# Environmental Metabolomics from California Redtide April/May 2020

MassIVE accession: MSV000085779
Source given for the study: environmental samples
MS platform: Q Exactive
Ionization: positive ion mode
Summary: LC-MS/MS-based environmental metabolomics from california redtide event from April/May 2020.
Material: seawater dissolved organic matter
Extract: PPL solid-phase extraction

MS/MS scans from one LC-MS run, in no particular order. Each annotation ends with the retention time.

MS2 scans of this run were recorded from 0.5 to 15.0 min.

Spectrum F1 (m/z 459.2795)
87.0446 : 8 C4H7O2+
89.0602 : 100 C4H9O2+
133.0860 : 55
177.1122 : 10 C8H17O4+
ID: Ion formula C20H43O11+; adduct and structure open. Class: Organooxygen compounds. RT 3.9 min.

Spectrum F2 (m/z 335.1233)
79.0548 : 5 C6H7+
81.0705 : 5 C6H9+
97.0652 : 21 C6H9O+
125.0598 : 72 C7H9O2+
142.0863 : 100 C7H12NO2+
176.0341 : 8 C9H6NO3+
194.0447 : 11 C9H8NO4+
299.1023 : 5 C16H15N2O4+ (loss of 2 H2O)
ID: Tentative composition C16H19N2O6+. RT 4.0 min.

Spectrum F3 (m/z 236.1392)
84.0450 : 6 C4H6NO+
84.0814 : 6 C5H10N+
86.0970 : 14 C5H12N+
89.0715 : 44 C3H9N2O+
106.0655 : 4
114.0552 : 64 C5H8NO2+
126.0551 : 12 C6H8NO2+
129.1025 : 4 C6H13N2O+
130.0653 : 32 C9H8N+
136.0757 : 9 C8H10NO+
138.0552 : 5 C7H8NO2+ (loss of C5H10N2)
143.0816 : 34 C6H11N2O2+ (loss of C6H7N)
144.0656 : 6
144.1019 : 4 C7H14NO2+ (loss of C5H4N2)
148.0757 : 100 C9H10NO+ (loss of C3H8N2O)
176.0904 : 6
186.0761 : 4
236.1383 : 28 C12H18N3O2+ precursor
ID: Ion formula C12H18N3O2+; adduct and structure open. RT 2.8 min.

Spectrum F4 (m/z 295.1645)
84.0449 : 5 C4H6NO+
84.0813 : 10 C5H10N+
86.0970 : 12 C5H12N+
119.0493 : 6 C8H7O+
120.0809 : 4 C8H10N+
129.1024 : 6 C6H13N2O+
136.0757 : 56 C8H10NO+
137.0597 : 16 C8H9O2+
147.0441 : 6 C9H7O2+
179.0702 : 55 C10H11O3+
196.0968 : 100 C10H14NO3+ (loss of C5H9NO)
201.0736 : 4
235.1462 : 3
261.0948 : 3
295.1647 : 13 C15H23N2O4+ precursor
ID: C15H23N2O4+; most likely C15H22N2O4 as [M+H]+. No structure assigned. Class: Carboxylic acids and derivatives. RT 3.6 min.
Candidates for C15H22N2O4 [M+H]+, with the chance of each: COC(=O)C(Cc1ccc(O)cc1)NC(=O)C(N)C(C)C (18%) | other (82%)

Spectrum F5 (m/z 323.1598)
84.0449 : 20
86.0969 : 5
116.0708 : 3 C5H10NO2+
120.0810 : 100 C8H10N+
121.0649 : 7 C8H9O+
124.0758 : 6 C7H10NO+
131.0492 : 4 C9H7O+
144.0655 : 9 C6H10NO3+
163.0752 : 5 C10H11O2+
180.1018 : 59 C10H14NO2+
186.0911 : 4
246.1124 : 5
291.1339 : 4
306.1332 : 6
ID: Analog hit: 3-amino-4-((1-methoxy-1-oxo-3-phenylpropan-2-yl)amino)-2-oxobutanoic acid pentanoyl chloride | CCCCC(=O)NC(CNC(Cc1ccccc1)C(=O)OC)C(=O)C(=O)O | [M+H]+ | delta -56.0262 | -C3H4O. Ion C16H23N2O5+, neutral C16H22N2O5. Treat the relationship as a lead only. RT 4.6 min.

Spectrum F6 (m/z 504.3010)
86.0970 : 8
87.0446 : 5 C4H7O2+
89.0602 : 43 C4H9O2+
117.0549 : 100 C5H9O3+
133.0860 : 30
161.0807 : 10 C7H13O4+
177.1121 : 7 C8H17O4+
487.2746 : 4
ID: Ion formula C21H46NO12+; adduct and structure open. Class: Carboxylic acids and derivatives. RT 4.7 min.

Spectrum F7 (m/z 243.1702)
86.0969 : 23 C5H12N+
99.0444 : 5 C5H7O2+
119.0857 : 3
130.0863 : 100 C6H12NO2+
243.1702 : 18 C12H23N2O3+ precursor
ID: C12H23N2O3+; most likely C12H22N2O3 as [M+H]+. No structure assigned. Class: Carboxylic acids and derivatives. RT 3.7 min.

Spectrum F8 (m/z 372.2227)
84.0814 : 4
86.0970 : 9
87.0446 : 3
89.0602 : 33 C4H9O2+
117.0548 : 100 C5H9O3+
129.1023 : 3
130.0864 : 4
133.0860 : 24
161.0808 : 10 C7H13O4+
177.1122 : 5 C8H17O4+
259.1287 : 7
355.1964 : 10 C15H31O9+ (loss of NH3)
ID: Ion formula C15H34NO9+; adduct and structure open. RT 4.0 min.

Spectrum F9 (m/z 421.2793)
85.0654 : 100 C5H9O+
86.0970 : 9
87.0446 : 12 C4H7O2+
93.0704 : 8 C7H9+
95.0860 : 6 C7H11+
99.0809 : 7 C6H11O+
107.0859 : 6 C8H11+
129.1024 : 6
153.0910 : 6 C9H13O2+
167.1066 : 23 C10H15O2+
181.1223 : 12 C11H17O2+
199.1324 : 6 C11H19O3+
249.1483 : 7
267.1592 : 7
285.1695 : 16
349.2374 : 6 C21H33O4+ (loss of H8O4)
385.2584 : 11 C21H37O6+ (loss of 2 H2O)
403.2691 : 17 C21H39O7+ (loss of H2O)
ID: Level 4: C21H40O8 | [M+H]+. RT 4.3 min.

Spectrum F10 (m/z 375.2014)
79.0548 : 19 C6H7+
81.0341 : 61 C5H5O+
99.0445 : 100 C5H7O2+
105.0702 : 26 C8H9+
107.0859 : 38 C8H11+
121.1014 : 22
129.0548 : 17 C6H9O3+
131.0704 : 74 C6H11O3+
131.0856 : 63 C10H11+
133.1012 : 23
141.0546 : 43 C7H9O3+
145.1012 : 24 C11H13+
149.0961 : 67 C10H13O+
159.0652 : 21 C7H11O4+
161.0960 : 21 C11H13O+
191.1065 : 27 C12H15O2+
271.1326 : 20 C17H19O3+
289.1432 : 19 C17H21O4+ (loss of CH10O4)
ID: Formula only (level 4): ion C18H31O8+; adduct uncertain. RT 4.6 min.

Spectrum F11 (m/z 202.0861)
142.0322 : 20
143.0729 : 4
144.0444 : 3
160.0757 : 100 C10H10NO+ (loss of C2H2O)
170.0601 : 9 C11H8NO+ (loss of CH4O)
202.0861 : 16 C12H12NO2+ precursor
ID: Ion formula C12H12NO2+; adduct and structure open. RT 4.1 min.

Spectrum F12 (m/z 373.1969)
84.0450 : 3 C4H6NO+
84.0814 : 4 C5H10N+
86.0970 : 9 C5H12N+
129.1024 : 4 C6H13N2O+
144.0655 : 7 C6H10NO3+
147.0764 : 2 C5H11N2O3+
161.0921 : 9 C6H13N2O3+
185.1649 : 3 C10H21N2O+
233.1286 : 1
244.1049 : 3
258.1213 : 2
285.1444 : 39 C13H21N2O5+ (loss of C4H8O2)
298.1525 : 2
299.1601 : 3 C14H23N2O5+ (loss of C3H6O2)
327.1550 : 2
358.1735 : 12 C16H26N2O7+•
373.1970 : 100 C17H29N2O7+ precursor
ID: C17H29N2O7+; most likely C17H28N2O7 as [M+H]+. No structure assigned. Class: Carboxylic acids and derivatives. RT 2.7 min.

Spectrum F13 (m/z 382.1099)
84.0450 : 33 C4H6NO+
84.0814 : 5 C5H10N+
86.0970 : 6 C5H12N+
90.0554 : 4 C3H8NO2+
92.0170 : 10 C2H6NOS+
112.0396 : 32 C5H6NO2+
116.0708 : 5 C5H10NO2+
120.0810 : 7 C8H10N+
122.0095 : 58
129.1023 : 5 C6H13N2O+
136.0758 : 5 C8H10NO+
144.0655 : 100 C6H10NO3+
145.0608 : 6 C5H9N2O3+
166.0861 : 4 C9H12NO2+
191.0485 : 77 C6H11N2O3S+
222.0253 : 30 C7H12NO3S2+
239.0518 : 41 C7H15N2O3S2+
293.0623 : 21 C10H17N2O4S2+ (loss of C3H7NO2)
ID: C13H24N3O6S2+; most likely C13H23N3O6S2 as [M+H]+. No structure assigned. Class: Carboxylic acids and derivatives. RT 2.8 min.

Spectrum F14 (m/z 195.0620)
78.9677 : 17 CH3S2+
93.0703 : 5
97.0652 : 8 C6H9O+ (loss of H6N2S2)
106.9987 : 100 C3H7S2+ (loss of C3H8N2O)
107.0858 : 7
118.0323 : 38 C4H8NOS+ (loss of C2H7NS)
124.0251 : 20 C3H10NS2+ (loss of C3H5NO)
135.0805 : 12
135.1168 : 5
139.0753 : 31
147.0586 : 64 C5H11N2OS+ (loss of CH4S)
149.0960 : 6
152.0831 : 22
153.0909 : 21
177.0909 : 5
177.1273 : 10
178.0352 : 12 C6H12NOS2+ (loss of NH3)
195.0624 : 27 C6H15N2OS2+ precursor
ID: C6H15N2OS2+; most likely C6H14N2OS2 as [M+H]+. No structure assigned. RT 4.7 min.
Candidates for C6H14N2OS2 [M+H]+, with the chance of each: CSSCCNC(=O)CCN (in silico) (21%) | other (79%)

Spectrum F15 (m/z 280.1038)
84.0449 : 5 C4H6NO+
84.0813 : 15 C5H10N+
86.0970 : 18
102.0554 : 4
113.0236 : 12 C5H5O3+
129.1023 : 12
136.0618 : 36 C5H6N5+
143.1178 : 4
144.1018 : 3
147.0916 : 40 C9H11N2+
148.0953 : 66
160.0618 : 5 C7H6N5+
188.0566 : 100 C8H6N5O+ (loss of C3H8O3)
206.0671 : 15 C8H8N5O2+ (loss of C3H6O2)
220.0827 : 45 C9H10N5O2+ (loss of C2H4O2)
248.0773 : 15 C10H10N5O3+ (loss of CH4O)
280.1038 : 100 C11H14N5O4+ precursor
ID: C11H14N5O4+; most likely C11H13N5O4 as [M+H]+. No structure assigned. Class: Carboxylic acids and derivatives. RT 3.2 min.
Candidates for C11H13N5O4 [M+H]+, with the chance of each: COC(=O)CC(Nc1ncnc2nc[nH]c12)C(=O)OC (in silico) (17%) | other (83%)

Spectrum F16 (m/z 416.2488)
84.0450 : 4
84.0814 : 4
86.0970 : 13
87.0446 : 5 C4H7O2+
89.0602 : 47 C4H9O2+
112.9353 : 4
116.0709 : 3
117.0549 : 100 C5H9O3+
129.1024 : 5
133.0860 : 34
144.0656 : 3
146.1175 : 4
161.0809 : 10 C7H13O4+
177.1123 : 9 C8H17O4+
399.2225 : 8 C17H35O10+ (loss of NH3)
ID: C17H38NO10+; most likely C17H34O10 as [M+NH4]+. No structure assigned. Class: Carboxylic acids and derivatives. RT 4.3 min.
Candidates for C17H34O10 [M+NH4]+, with the chance of each: COC(=O)COCCOCCOCCOCCOCCOCCOCCO (43%) | O=C(O)CCOCCOCCOCCOCCOCCOCCOCCO (4%) | other (53%)

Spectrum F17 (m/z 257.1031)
86.0970 : 2
93.0703 : 1
95.0860 : 2
109.0651 : 1
119.0857 : 1
120.0809 : 1
123.0805 : 2
137.0961 : 1
159.0915 : 1
161.0960 : 1
165.0907 : 1
171.0789 : 1
179.1066 : 2
186.1025 : 37 C11H12N3+ (loss of C2HNO2)
193.1227 : 2
214.0974 : 22 C12H12N3O+ (loss of HNCO)
221.1175 : 2
257.1031 : 100 C13H13N4O2+ precursor
ID: C13H13N4O2+; most likely C13H12N4O2 as [M+H]+. No structure assigned. RT 4.4 min.
Candidates for C13H12N4O2 [M+H]+, with the chance of each: Lumiflavin, Cc1cc2nc3c(O)nc(=O)nc-3n(C)c2cc1C (17%) | other (83%)

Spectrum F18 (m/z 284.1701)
84.0813 : 4
86.0970 : 5
89.0603 : 19 C4H9O2+
117.0549 : 100 C5H9O3+
133.0860 : 16
161.0809 : 5
267.1439 : 20 C11H23O7+ (loss of NH3)
ID: Ion formula C11H26NO7+; adduct and structure open. Class: Carboxylic acids and derivatives. RT 3.4 min.

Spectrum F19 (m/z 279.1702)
86.0970 : 6 C5H12N+
120.0810 : 70 C8H10N+
121.0650 : 3
163.0754 : 4
180.1019 : 100 C10H14NO2+ (loss of C5H9NO)
191.1048 : 3
247.0533 : 4
279.1680 : 7 C15H23N2O3+ precursor
ID: C15H23N2O3+; most likely C15H22N2O3 as [M+H]+. No structure assigned. Class: Carboxylic acids and derivatives. RT 4.8 min.
Candidates for C15H22N2O3 [M+H]+, with the chance of each: COC(=O)C(Cc1ccccc1)NC(=O)C(N)C(C)C (19%) | other (81%)

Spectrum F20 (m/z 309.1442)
84.0814 : 6 C5H10N+
86.0970 : 100 C5H12N+
102.0554 : 27 C4H8NO2+
120.0810 : 67 C8H10N+
121.0650 : 5 C8H9O+
130.0652 : 7 C9H8N+
136.0757 : 42 C8H10NO+
137.0597 : 11 C8H9O2+
147.0440 : 5 C9H7O2+
175.0867 : 13 C10H11N2O+
179.0702 : 38 C10H11O3+
180.1018 : 54 C10H14NO2+
196.0968 : 75 C10H14NO3+
200.0705 : 15 C12H10NO2+
235.1080 : 6 C12H15N2O3+ (loss of C3H6O2)
249.1235 : 24 C13H17N2O3+ (loss of C2H4O2)
260.0916 : 10 C14H14NO4+ (loss of CH7NO)
309.1404 : 10
ID: C15H21N2O5+; most likely C15H20N2O5 as [M+H]+. No structure assigned. Class: Carboxylic acids and derivatives. RT 4.3 min.
Candidates for C15H20N2O5 [M+H]+, with the chance of each: COC(=O)C(Cc1ccccc1)NC(=O)CCC(N)C(=O)O (in silico) (15%) | other (85%)

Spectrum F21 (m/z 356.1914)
86.0970 : 6
101.0602 : 13 C5H9O2+
117.0549 : 100 C5H9O3+
130.0864 : 11
161.0808 : 6 C7H13O4+
ID: Tentative composition C14H30NO9+. RT 4.7 min.

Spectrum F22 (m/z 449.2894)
84.0450 : 3
86.0970 : 5
89.0602 : 4
105.0703 : 5 C8H9+
117.0701 : 3
119.0858 : 7 C9H11+
126.0552 : 4
128.0621 : 3
129.0701 : 4
131.0857 : 9 C10H11+
143.0856 : 16 C11H11+
144.0933 : 10
156.0934 : 20 C12H12+•
159.1168 : 78 C12H15+
163.1117 : 6 C11H15O+
171.1167 : 8 C13H15+
189.1274 : 97 C13H17O+
207.1380 : 100 C13H19O2+
ID: Ion formula C26H41O6+; adduct and structure open. RT 4.3 min.

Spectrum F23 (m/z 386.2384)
86.0970 : 6
87.0446 : 100 C4H7O2+
89.0602 : 12 C4H9O2+
117.0549 : 3
133.0860 : 8
176.0917 : 9 C7H14NO4+
183.1492 : 6
273.1443 : 11
369.2121 : 4
ID: C16H36NO9+; most likely C16H32O9 as [M+NH4]+. No structure assigned. RT 4.2 min.
Candidates for C16H32O9 [M+NH4]+, with the chance of each: CC(=O)OCCOCCOCCOCCOCCOCCOCCO (in silico) (7%) | COC(=O)CCOCCOCCOCCOCCOCCOCCO (3%) | other (90%)

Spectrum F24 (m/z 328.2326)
84.0814 : 3
86.0970 : 11
87.0446 : 4 C4H7O2+
89.0602 : 100 C4H9O2+
90.0635 : 24
103.0394 : 9 C4H7O3+
116.0709 : 8
126.0663 : 5
133.0860 : 57
134.0893 : 20
177.1121 : 14 C8H17O4+
178.1155 : 5
185.1648 : 5
283.1750 : 44 C12H27O7+ (loss of C2H7N)
ID: C14H34NO7+; most likely C14H30O7 as [M+NH4]+. No structure assigned. Class: Organooxygen compounds. RT 3.0 min.
Candidates for C14H30O7 [M+NH4]+, with the chance of each: CCOCCOCCOCCOCCOCCOCCO (48%) | CCC(O)COCCOCCOCCOCCOCCO (3%) | other (49%)

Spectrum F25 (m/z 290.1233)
84.0450 : 5 C4H6NO+
86.0970 : 6 C5H12N+
96.0449 : 6 C5H6NO+
98.0605 : 6 C5H8NO+
126.0551 : 16 C6H8NO2+
138.0550 : 100 C7H8NO2+
144.0656 : 20 C6H10NO3+
168.0655 : 15 C8H10NO3+
173.1285 : 10
186.0761 : 11 C8H12NO4+
ID: Ion formula C12H20NO7+; adduct and structure open. Class: Organooxygen compounds. RT 2.5 min.

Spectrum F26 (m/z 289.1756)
84.0450 : 46 C4H6NO+
86.0970 : 100 C5H12N+
98.0605 : 58 C5H8NO+
116.0709 : 18 C5H10NO2+
120.0810 : 4
129.0656 : 4 C5H9N2O2+
144.0656 : 11 C6H10NO3+
146.1176 : 86 C7H16NO2+
197.1285 : 34 C10H17N2O2+ (loss of C3H8O3)
211.1441 : 66 C11H19N2O2+ (loss of C2H6O3)
212.1280 : 8 C11H18NO3+ (loss of C2H7NO2)
225.1239 : 5 C11H17N2O3+ (loss of C2H8O2)
239.1393 : 4
257.1272 : 4
257.1497 : 13 C12H21N2O4+ (loss of CH4O)
271.1651 : 96 C13H23N2O4+ (loss of H2O)
272.1489 : 10 C13H22NO5+ (loss of NH3)
289.1774 : 6 C13H25N2O5+ precursor
ID: C13H25N2O5+; most likely C13H24N2O5 as [M+H]+. No structure assigned. Class: Carboxylic acids and derivatives. RT 4.3 min.
Candidates for C13H24N2O5 [M+H]+, with the chance of each: COC(=O)CCC(N)C(=O)NC(CC(C)C)C(=O)OC (in silico) (13%) | other (87%)
